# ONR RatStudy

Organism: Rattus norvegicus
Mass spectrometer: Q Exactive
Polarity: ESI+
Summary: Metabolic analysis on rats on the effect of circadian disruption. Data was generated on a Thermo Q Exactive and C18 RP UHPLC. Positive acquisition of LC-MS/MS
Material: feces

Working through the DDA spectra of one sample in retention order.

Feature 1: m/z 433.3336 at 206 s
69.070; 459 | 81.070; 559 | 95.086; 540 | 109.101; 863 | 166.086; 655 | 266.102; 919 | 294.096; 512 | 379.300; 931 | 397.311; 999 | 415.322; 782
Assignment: Ion formula C27H45O4+; adduct and structure open. (p = 0.94).
Ranked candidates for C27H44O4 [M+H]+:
Calcitetrol, C=C1C(=CC=C2CCCC3(C)C2CCC3C(C)CCC(O)C(C)(C)O)CC(O)CC1O: 11%
CC1=C(CCC(C)CO)OC2CC3C4CCC5CC(O)C(O)CC5(C)C4CCC3(C)C12: 5%
other: 84%
Annotated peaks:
69.070 C5H9+
81.070 C6H9+
95.086 C7H11+
109.101 C8H13+
379.300 C27H39O+ loss of 3 H2O
397.311 C27H41O2+ loss of 2 H2O
415.322 C27H43O3+ loss of H2O

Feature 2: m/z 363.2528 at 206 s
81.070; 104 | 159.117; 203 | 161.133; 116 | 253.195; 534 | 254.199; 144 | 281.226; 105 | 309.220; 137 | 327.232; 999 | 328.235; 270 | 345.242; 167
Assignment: Level 3: related to the [M+H-H2O]+ ion of Muricholic acid, CC(CCC(=O)O)C1CCC2C3C(O)C(O)C4CC(O)CCC4(C)C3CCC12C, with -C2H4 (-28.0313 Da). 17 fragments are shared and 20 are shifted. That gives C22H35O4+. Treat the relationship as a lead only.
Annotated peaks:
81.070 C6H9+
159.117 C12H15+
161.133 C12H17+
281.226 C21H29+ loss of CH6O4
309.220 C22H29O+ loss of 3 H2O
327.232 C22H31O2+ loss of 2 H2O
345.242 C22H33O3+ loss of H2O

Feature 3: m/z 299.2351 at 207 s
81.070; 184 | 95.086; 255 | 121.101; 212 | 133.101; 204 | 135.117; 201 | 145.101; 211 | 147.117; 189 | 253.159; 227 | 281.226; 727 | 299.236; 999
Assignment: Ion formula C21H31O+; adduct and structure open. Class: Steroids and steroid derivatives. (p = 1.00).
Annotated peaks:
81.070 C6H9+
95.086 C7H11+
121.101 C9H13+
133.101 C10H13+
135.117 C10H15+
145.101 C11H13+
147.117 C11H15+
281.226 C21H29+ loss of H2O
299.236 precursor

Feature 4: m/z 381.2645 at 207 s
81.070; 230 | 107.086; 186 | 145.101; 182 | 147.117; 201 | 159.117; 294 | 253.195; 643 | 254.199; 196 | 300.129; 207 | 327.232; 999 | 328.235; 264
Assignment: Ion C22H37O5+, likely [M+H]+ of C22H36O5; structure open. Class: Steroids and steroid derivatives. (p = 0.92).
Ranked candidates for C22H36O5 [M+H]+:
Dinorhyocholic acid, CC(C(=O)O)C1CCC2C3C(O)C(O)C4CC(O)CCC4(C)C3CCC12C: 29%
Dinoravicholic acid, CC(C(=O)O)C1C(O)CC2C3C(O)CC4CC(O)CCC4(C)C3CCC21C: 7%
other: 64%
Annotated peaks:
81.070 C6H9+
107.086 C8H11+
145.101 C11H13+
147.117 C11H15+
159.117 C12H15+
253.195 C19H25+
327.232 C22H31O2+ loss of 3 H2O

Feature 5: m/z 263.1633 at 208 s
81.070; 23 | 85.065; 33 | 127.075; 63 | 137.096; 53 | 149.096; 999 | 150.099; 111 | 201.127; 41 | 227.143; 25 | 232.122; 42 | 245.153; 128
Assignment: Ion formula C16H23O3+; adduct and structure open. (p = 1.00).
Annotated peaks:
127.075 C7H11O2+
137.096 C9H13O+
149.096 C10H13O+
201.127 C14H17O+ loss of C2H6O2
245.153 C16H21O2+ loss of H2O

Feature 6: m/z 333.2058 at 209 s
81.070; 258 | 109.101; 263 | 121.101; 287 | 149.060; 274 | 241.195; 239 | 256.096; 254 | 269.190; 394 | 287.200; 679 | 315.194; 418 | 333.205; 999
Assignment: Ion formula C20H29O4+; adduct and structure open. (p = 1.00).
Annotated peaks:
81.070 C6H9+
109.101 C8H13+
121.101 C9H13+
149.060 C9H9O2+
241.195 C18H25+ loss of C2H4O4
269.190 C19H25O+ loss of CH2O2 + H2O
287.200 C19H27O2+ loss of CH2O2
315.194 C20H27O3+ loss of H2O
333.205 precursor

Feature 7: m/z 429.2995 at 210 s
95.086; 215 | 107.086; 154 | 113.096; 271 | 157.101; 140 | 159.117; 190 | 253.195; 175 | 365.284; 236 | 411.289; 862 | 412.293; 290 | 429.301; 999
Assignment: Ion formula C27H41O4+; adduct and structure open. (p = 1.00).
Annotated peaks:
95.086 C7H11+
107.086 C8H11+
113.096 C7H13O+
157.101 C12H13+
159.117 C12H15+
253.195 C19H25+
365.284 C26H37O+ loss of CH2O2 + H2O
411.289 C27H39O3+ loss of H2O
429.301 precursor

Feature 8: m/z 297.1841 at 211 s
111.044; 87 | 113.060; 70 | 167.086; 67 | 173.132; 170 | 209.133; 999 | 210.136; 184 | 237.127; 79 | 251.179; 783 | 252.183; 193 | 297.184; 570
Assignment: Ion formula C20H25O2+; adduct and structure open. (p = 1.00).
Annotated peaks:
111.044 C6H7O2+
113.060 C6H9O2+
167.086 C13H11+
173.132 C13H17+
209.133 C16H17+ loss of C4H8O2
237.127 C17H17O+ loss of C3H8O
251.179 C19H23+ loss of CH2O2
297.184 precursor
